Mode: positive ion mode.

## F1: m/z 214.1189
pk 55.0546 0.05 = C4H7+
pk 70.0652 0.21 = C4H8N+
pk 72.0809 0.18 = C4H10N+
pk 82.0653 0.04 = C5H8N+
pk 84.0447 0.06 = C4H6NO+
pk 84.0809 0.06 = C5H10N+
pk 97.0763 0.06 = C5H9N2+
pk 114.0665 0.08 = C4H8N3O+
pk 126.0555 0.05 = C6H8NO2+ (loss of C3H8N2O)
pk 126.0749 0.04
pk 128.9512 0.09
pk 136.0510 0.04 = C6H6N3O+ (loss of C3H10O2)
pk 140.0709 0.05 = C7H10NO2+ (loss of C2H6N2O)
pk 146.9620 0.05
pk 150.1036 0.06
pk 154.0867 0.05 = C8H12NO2+ (loss of CH4N2O)
pk 168.0663 0.06 = C8H10NO3+ (loss of CH6N2)
pk 168.1133 0.75 = C8H14N3O+ (loss of CH2O2)
pk 182.0925 0.18 = C8H12N3O2+ (loss of CH4O)
pk 196.0957 0.05
pk 196.1093 0.08
pk 214.1196 1.00 = C9H16N3O3+ (precursor)
Annotation: Ion C9H16N3O3+, likely [M+H]+ of C9H15N3O3; structure open. Likely class: Carboxylic acids and derivatives. (p = 0.93). RT = 1.2 min.
Structure candidates for C9H15N3O3 [M+H]+, most likely first: CC(C)C(NC(=O)C=CC(=N)N)C(=O)O (in silico) (0.08); CC(C)C(NC1=NC(=O)CN1C)C(=O)O (in silico) (0.04); other (0.88)

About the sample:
Species: Mus musculus
MS platform: Q Exactive
Material: feces
Strain: C57BL/6J
Method: Q Exactive
Project: Hyperglycemic Gut Antibiotic Resilience
Keywords: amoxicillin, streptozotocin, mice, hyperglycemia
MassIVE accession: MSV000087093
